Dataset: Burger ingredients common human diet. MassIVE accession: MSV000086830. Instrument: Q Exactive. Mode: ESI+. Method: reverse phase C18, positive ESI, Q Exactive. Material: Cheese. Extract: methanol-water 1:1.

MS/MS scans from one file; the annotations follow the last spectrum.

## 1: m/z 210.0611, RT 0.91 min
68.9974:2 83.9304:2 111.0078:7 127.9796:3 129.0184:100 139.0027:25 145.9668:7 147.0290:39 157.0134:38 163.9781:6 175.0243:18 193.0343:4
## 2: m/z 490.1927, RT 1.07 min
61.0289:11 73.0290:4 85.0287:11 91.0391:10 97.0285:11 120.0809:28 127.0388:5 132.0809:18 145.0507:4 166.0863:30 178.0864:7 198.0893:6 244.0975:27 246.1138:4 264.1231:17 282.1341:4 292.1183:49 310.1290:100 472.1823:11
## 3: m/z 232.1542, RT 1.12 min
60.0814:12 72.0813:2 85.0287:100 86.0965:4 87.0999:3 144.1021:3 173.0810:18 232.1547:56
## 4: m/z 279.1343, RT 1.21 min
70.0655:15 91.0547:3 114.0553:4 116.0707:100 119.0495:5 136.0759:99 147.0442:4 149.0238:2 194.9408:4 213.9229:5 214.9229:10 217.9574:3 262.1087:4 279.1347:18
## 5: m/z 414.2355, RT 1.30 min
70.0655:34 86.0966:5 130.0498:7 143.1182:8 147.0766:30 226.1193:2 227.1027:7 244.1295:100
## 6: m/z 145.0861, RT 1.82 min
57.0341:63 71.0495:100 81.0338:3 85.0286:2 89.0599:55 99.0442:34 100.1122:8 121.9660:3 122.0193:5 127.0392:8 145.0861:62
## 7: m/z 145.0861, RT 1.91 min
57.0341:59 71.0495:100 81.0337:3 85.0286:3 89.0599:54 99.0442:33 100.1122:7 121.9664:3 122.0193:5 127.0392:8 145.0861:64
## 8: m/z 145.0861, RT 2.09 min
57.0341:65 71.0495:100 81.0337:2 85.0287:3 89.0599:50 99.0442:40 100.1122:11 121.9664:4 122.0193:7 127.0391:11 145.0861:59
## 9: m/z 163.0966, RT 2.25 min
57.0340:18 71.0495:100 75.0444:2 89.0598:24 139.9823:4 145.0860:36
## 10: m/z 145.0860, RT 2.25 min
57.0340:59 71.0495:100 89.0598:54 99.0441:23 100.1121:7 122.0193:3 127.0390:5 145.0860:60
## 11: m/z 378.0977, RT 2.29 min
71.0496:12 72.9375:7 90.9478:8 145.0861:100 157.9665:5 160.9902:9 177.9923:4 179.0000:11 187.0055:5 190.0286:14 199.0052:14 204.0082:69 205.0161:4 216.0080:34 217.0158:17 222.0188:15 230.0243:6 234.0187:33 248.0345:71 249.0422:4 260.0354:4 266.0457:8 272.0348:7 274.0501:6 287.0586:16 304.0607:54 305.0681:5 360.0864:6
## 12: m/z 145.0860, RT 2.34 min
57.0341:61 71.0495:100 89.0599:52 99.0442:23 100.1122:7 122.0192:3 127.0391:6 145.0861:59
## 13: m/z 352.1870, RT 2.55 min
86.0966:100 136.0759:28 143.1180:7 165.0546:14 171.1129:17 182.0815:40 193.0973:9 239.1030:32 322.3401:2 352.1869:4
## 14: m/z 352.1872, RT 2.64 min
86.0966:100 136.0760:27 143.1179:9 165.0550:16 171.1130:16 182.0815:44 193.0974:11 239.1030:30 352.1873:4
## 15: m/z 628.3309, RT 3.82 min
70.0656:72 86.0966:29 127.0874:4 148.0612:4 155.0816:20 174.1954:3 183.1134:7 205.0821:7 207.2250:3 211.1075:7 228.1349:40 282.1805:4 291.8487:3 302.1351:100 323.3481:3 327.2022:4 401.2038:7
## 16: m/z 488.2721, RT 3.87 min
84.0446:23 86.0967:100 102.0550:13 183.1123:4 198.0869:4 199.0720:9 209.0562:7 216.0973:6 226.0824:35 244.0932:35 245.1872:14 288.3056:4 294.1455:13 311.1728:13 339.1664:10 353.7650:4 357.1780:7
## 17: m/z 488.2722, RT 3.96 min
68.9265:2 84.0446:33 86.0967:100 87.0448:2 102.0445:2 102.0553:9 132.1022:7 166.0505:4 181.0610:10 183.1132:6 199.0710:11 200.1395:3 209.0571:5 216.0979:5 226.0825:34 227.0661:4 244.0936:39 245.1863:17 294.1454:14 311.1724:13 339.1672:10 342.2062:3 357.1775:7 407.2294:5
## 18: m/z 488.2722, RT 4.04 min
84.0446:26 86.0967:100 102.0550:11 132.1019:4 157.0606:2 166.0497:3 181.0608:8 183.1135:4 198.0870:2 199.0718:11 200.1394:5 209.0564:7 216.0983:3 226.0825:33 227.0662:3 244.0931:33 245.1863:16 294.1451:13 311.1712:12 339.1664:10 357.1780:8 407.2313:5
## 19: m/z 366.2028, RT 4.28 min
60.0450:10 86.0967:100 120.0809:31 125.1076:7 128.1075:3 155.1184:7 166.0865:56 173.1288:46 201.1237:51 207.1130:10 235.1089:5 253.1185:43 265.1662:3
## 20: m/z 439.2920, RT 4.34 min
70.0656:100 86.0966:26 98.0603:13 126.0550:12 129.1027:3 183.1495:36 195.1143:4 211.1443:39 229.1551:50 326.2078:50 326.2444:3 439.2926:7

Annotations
1 (210.0611): Citric acid, C6H8O7, [M+NH4]+, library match (level 2). SMILES O=C(O)CC(O)(CC(=O)O)C(=O)O. Compound class: Organic acids and derivatives > Carboxylic acids and derivatives.
Annotated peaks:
- 193.0343 = C6H9O7+ (NH3 lost)
- 175.0243 = C6H7O6+ (H2O + NH3 lost)
- 157.0134 = C6H5O5+ (2 H2O + NH3 lost)
- 147.0290 = C5H7O5+ (CH5NO2 lost)
- 129.0184 = C5H5O4+ (CH7NO3 lost)
- 111.0078 = C5H3O3+ (CH9NO4 lost)
- 68.9974 = C3HO2+
2 (490.1927): Composition C21H32NO12+; not identified further. Likely class: Carboxylic acids and derivatives.
Annotated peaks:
- 472.1823 = C21H30NO11+ (H2O lost)
- 310.1290 = C15H20NO6+
- 292.1183 = C15H18NO5+
- 264.1231 = C14H18NO4+
- 244.0975 = C14H14NO3+
- 178.0864 = C10H12NO2+
- 166.0863 = C9H12NO2+
- 145.0507 = C6H9O4+
- 132.0809 = C9H10N+
- 127.0388 = C6H7O3+
- 120.0809 = C8H10N+
- 97.0285 = C5H5O2+
- 91.0391 = C3H7O3+
- 85.0287 = C4H5O2+
- 73.0290 = C3H5O2+
- 61.0289 = C2H5O2+
3 (232.1542): [M]+ of CAR 4:0, C11H22NO4; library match, given at the level the spectrum supports. Branching and the place of the chain on the backbone are not determined.
Annotated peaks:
- 232.1547 = precursor
- 173.0810 = C8H13O4+ (C3H9N lost)
- 144.1021 = C7H14NO2+ (C4H8O2 lost)
- 85.0287 = C4H5O2+
- 60.0814 = C3H10N+
4 (279.1343): Neutral formula C14H18N2O4 ([M+H]+); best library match tyrosyl-proline, SMILES c1cc(CC(N)C(=O)N2CCCC2C(=O)O)ccc1O. A positional isomer or stereoisomer could give the same spectrum. (Organic acids and derivatives > Carboxylic acids and derivatives).
Annotated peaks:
- 279.1347 = precursor
- 262.1087 = C14H16NO4+ (NH3 lost)
- 147.0442 = C9H7O2+
- 136.0759 = C8H10NO+ tyrosine immonium
- 119.0495 = C8H7O+
- 116.0707 = C5H10NO2+ (*N1CCCC1C(=O)O)
- 114.0553 = C5H8NO2+ (*N1CCCC1C(=O)O)
- 91.0547 = C7H7+ benzyl/tropylium
- 70.0655 = C4H8N+ pyrrolinium (proline/pyrrolidine immonium)
5 (414.2355): Ion C18H32N5O6+, likely [M+H]+ of C18H31N5O6; structure open. Likely class: Polypeptides.
Annotated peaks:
- 244.1295 = C10H18N3O4+
- 227.1027 = C10H15N2O4+
- 147.0766 = C5H11N2O3+
- 143.1182 = C7H15N2O+
- 130.0498 = C5H8NO3+
- 86.0966 = C5H12N+
- 70.0655 = C4H8N+
Possible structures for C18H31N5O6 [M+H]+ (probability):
- CC(C)CC(NC(=O)CN)C(=O)N1CCCC1C(=O)NC(CCC(N)=O)C(=O)O (in silico) (0.06)
- CCC(C)C(NC(=O)CN)C(=O)N1CCCC1C(=O)NC(CCC(N)=O)C(=O)O (in silico) (0.05)
- none of these (0.89)
6 (145.0861): Composition C7H13O3+; not identified further.
Annotated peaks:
- 145.0861 = precursor
- 99.0442 = C5H7O2+ (C2H6O lost)
- 89.0599 = C4H9O2+ (C3H4O lost)
- 71.0495 = C4H7O+ (C3H6O2 lost)
- 57.0341 = C3H5O+ (C4H8O2 lost)
7 (145.0861): Composition C7H13O3+; not identified further.
Annotated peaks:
- 145.0861 = precursor
- 99.0442 = C5H7O2+ (C2H6O lost)
- 89.0599 = C4H9O2+ (C3H4O lost)
- 71.0495 = C4H7O+ (C3H6O2 lost)
- 57.0341 = C3H5O+ (C4H8O2 lost)
Possible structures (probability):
- 1-butyrylglycerol, CCCC(=O)OCC(O)CO as [M+H-H2O]+ (0.30)
- [(2R)-oxiran-2-yl]methyl butanoate, CCCC(=O)OCC1CO1 as [M+H]+ (0.05)
- none of these (0.65)
8 (145.0861): Composition C7H13O3+; not identified further.
Annotated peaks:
- 145.0861 = precursor
- 99.0442 = C5H7O2+ (C2H6O lost)
- 89.0599 = C4H9O2+ (C3H4O lost)
- 71.0495 = C4H7O+ (C3H6O2 lost)
- 57.0341 = C3H5O+ (C4H8O2 lost)
Possible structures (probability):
- 1-butyrylglycerol, CCCC(=O)OCC(O)CO as [M+H-H2O]+ (0.30)
- [(2R)-oxiran-2-yl]methyl butanoate, CCCC(=O)OCC1CO1 as [M+H]+ (0.05)
- none of these (0.65)
9 (163.0966): Composition C7H15O4+; not identified further. Likely class: Glycerolipids.
Annotated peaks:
- 145.0860 = C7H13O3+ (H2O lost)
- 89.0598 = C4H9O2+ (C3H6O2 lost)
- 71.0495 = C4H7O+ (C3H8O3 lost)
- 57.0340 = C3H5O+
10 (145.0860): Composition C7H13O3+; not identified further.
Annotated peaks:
- 145.0860 = precursor
- 99.0441 = C5H7O2+ (C2H6O lost)
- 89.0598 = C4H9O2+ (C3H4O lost)
- 71.0495 = C4H7O+ (C3H6O2 lost)
- 57.0340 = C3H5O+ (C4H8O2 lost)
11 (378.0977): Ion C21H16NO6+; neutral C21H15NO6, RDBE 15; structure open.
Annotated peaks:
- 360.0864 = C21H14NO5+ (H2O lost)
- 304.0607 = C18H10NO4+ (C3H6O2 lost)
- 266.0457 = C15H8NO4+
- 71.0496 = C4H7O+
12 (145.0860): Composition C7H13O3+; not identified further.
Annotated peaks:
- 145.0861 = precursor
- 99.0442 = C5H7O2+ (C2H6O lost)
- 89.0599 = C4H9O2+ (C3H4O lost)
- 71.0495 = C4H7O+ (C3H6O2 lost)
- 57.0341 = C3H5O+ (C4H8O2 lost)
13 (352.1870): Ion C17H26N3O5+, likely [M+H]+ of C17H25N3O5; structure open. Likely class: Polypeptides.
Annotated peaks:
- 352.1869 = precursor
- 239.1030 = C11H15N2O4+
- 193.0973 = C10H13N2O2+
- 182.0815 = C9H12NO3+
- 171.1129 = C8H15N2O2+
- 165.0546 = C9H9O3+
- 143.1180 = C7H15N2O+
- 136.0759 = C8H10NO+
- 86.0966 = C5H12N+
Possible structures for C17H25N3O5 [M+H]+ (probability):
- Leu-Gly-Tyr, CC(C)CC(N)C(=O)NCC(=O)NC(Cc1ccc(O)cc1)C(=O)O (0.51)
- Ile-Gly-Tyr, CCC(C)C(N)C(=O)NCC(=O)NC(Cc1ccc(O)cc1)C(=O)O (0.07)
- Gly-Leu-Tyr, CC(C)CC(NC(=O)CN)C(=O)NC(Cc1ccc(O)cc1)C(=O)O (0.04)
- none of these (0.38)
14 (352.1872): Ion C17H26N3O5+, likely [M+H]+ of C17H25N3O5; structure open. Likely class: Polypeptides.
Annotated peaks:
- 352.1873 = precursor
- 239.1030 = C11H15N2O4+
- 193.0974 = C10H13N2O2+
- 182.0815 = C9H12NO3+
- 171.1130 = C8H15N2O2+
- 165.0550 = C9H9O3+
- 143.1179 = C7H15N2O+
- 136.0760 = C8H10NO+
- 86.0966 = C5H12N+
Possible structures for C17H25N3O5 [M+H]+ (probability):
- Leu-Gly-Tyr, CC(C)CC(N)C(=O)NCC(=O)NC(Cc1ccc(O)cc1)C(=O)O (0.51)
- Ile-Gly-Tyr, CCC(C)C(N)C(=O)NCC(=O)NC(Cc1ccc(O)cc1)C(=O)O (0.07)
- Gly-Leu-Tyr, CC(C)CC(NC(=O)CN)C(=O)NC(Cc1ccc(O)cc1)C(=O)O (0.04)
- none of these (0.38)
15 (628.3309): Ion C27H46N7O10+, likely [M+H]+ of C27H45N7O10; structure open. Likely class: Carboxylic acids and derivatives.
Annotated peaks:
- 401.2038 = C17H29N4O7+
- 302.1351 = C12H20N3O6+
- 228.1349 = C10H18N3O3+
- 211.1075 = C10H15N2O3+
- 205.0821 = C7H13N2O5+
- 183.1134 = C9H15N2O2+
- 155.0816 = C7H11N2O2+
- 127.0874 = C6H11N2O+
- 86.0966 = C5H12N+
- 70.0656 = C4H8N+
16 (488.2721): Ion C21H38N5O8+, likely [M+H]+ of C21H37N5O8; structure open. Likely class: Polypeptides.
Annotated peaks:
- 357.1780 = C15H25N4O6+
- 339.1664 = C15H23N4O5+
- 311.1728 = C14H23N4O4+
- 294.1455 = C14H20N3O4+
- 245.1872 = C12H25N2O3+
- 244.0932 = C9H14N3O5+
- 226.0824 = C9H12N3O4+
- 216.0973 = C8H14N3O4+
- 209.0562 = C9H9N2O4+
- 199.0720 = C8H11N2O4+
- 198.0869 = C8H12N3O3+
- 183.1123 = C9H15N2O2+
- 102.0550 = C4H8NO2+
- 86.0967 = C5H12N+
- 84.0446 = C4H6NO+
17 (488.2722): Ion C21H38N5O8+, likely [M+H]+ of C21H37N5O8; structure open. Likely class: Polypeptides.
Annotated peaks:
- 407.2294 = C20H31N4O5+ (CH7NO3 lost)
- 357.1775 = C15H25N4O6+
- 339.1672 = C15H23N4O5+
- 311.1724 = C14H23N4O4+
- 294.1454 = C14H20N3O4+
- 245.1863 = C12H25N2O3+
- 244.0936 = C9H14N3O5+
- 226.0825 = C9H12N3O4+
- 216.0979 = C8H14N3O4+
- 199.0710 = C8H11N2O4+
- 183.1132 = C9H15N2O2+
- 181.0610 = C8H9N2O3+
- 132.1022 = C6H14NO2+
- 102.0553 = C4H8NO2+
- 86.0967 = C5H12N+
- 84.0446 = C4H6NO+
18 (488.2722): Ion C21H38N5O8+, likely [M+H]+ of C21H37N5O8; structure open. Likely class: Polypeptides.
Annotated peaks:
- 357.1780 = C15H25N4O6+
- 339.1664 = C15H23N4O5+
- 294.1451 = C14H20N3O4+
- 245.1863 = C12H25N2O3+
- 244.0931 = C9H14N3O5+
- 226.0825 = C9H12N3O4+
- 209.0564 = C9H9N2O4+
- 200.1394 = C9H18N3O2+
- 199.0718 = C8H11N2O4+
- 181.0608 = C8H9N2O3+
- 132.1019 = C6H14NO2+
- 102.0550 = C4H8NO2+
- 86.0967 = C5H12N+
- 84.0446 = C4H6NO+
19 (366.2028): Ion C18H28N3O5+, likely [M+H]+ of C18H27N3O5; structure open. Likely class: Polypeptides.
Annotated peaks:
- 253.1185 = C12H17N2O4+
- 235.1089 = C12H15N2O3+
- 207.1130 = C11H15N2O2+
- 201.1237 = C9H17N2O3+
- 173.1288 = C8H17N2O2+
- 166.0865 = C9H12NO2+
- 155.1184 = C8H15N2O+
- 125.1076 = C7H13N2+
- 120.0809 = C8H10N+
- 86.0967 = C5H12N+
- 60.0450 = C2H6NO+
Possible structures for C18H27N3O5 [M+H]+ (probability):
- Ile-Ser-Phe, CCC(C)C(N)C(=O)NC(CO)C(=O)NC(Cc1ccccc1)C(=O)O (0.50)
- Leu-Ser-Phe, CC(C)CC(N)C(=O)NC(CO)C(=O)NC(Cc1ccccc1)C(=O)O (0.12)
- none of these (0.38)
20 (439.2920): Ion C22H39N4O5+, likely [M+H]+ of C22H38N4O5; structure open. Likely class: Polypeptides.
Annotated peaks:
- 439.2926 = precursor
- 326.2078 = C16H28N3O4+
- 229.1551 = C11H21N2O3+
- 211.1443 = C11H19N2O2+
- 183.1495 = C10H19N2O+
- 126.0550 = C6H8NO2+
- 98.0603 = C5H8NO+
- 86.0966 = C5H12N+
- 70.0656 = C4H8N+
Possible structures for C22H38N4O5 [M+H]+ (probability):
- CC(C)CC(N)C(=O)N1CCCC1C(=O)N1CCCC1C(=O)NC(CC(C)C)C(=O)O (0.04)
- CCC(C)C(NC(=O)C1CCCN1C(=O)C1CCCN1C(=O)C(N)CC(C)C)C(=O)O (in silico) (0.04)
- CCC(C)C(N)C(=O)N1CCCC1C(=O)N1CCCC1C(=O)NC(C(=O)O)C(C)CC (in silico) (0.03)
- CCC(C)C(N)C(=O)N1CCCC1C(=O)N1CCCC1C(=O)NC(CC(C)C)C(=O)O (in silico) (0.03)
- none of these (0.86)
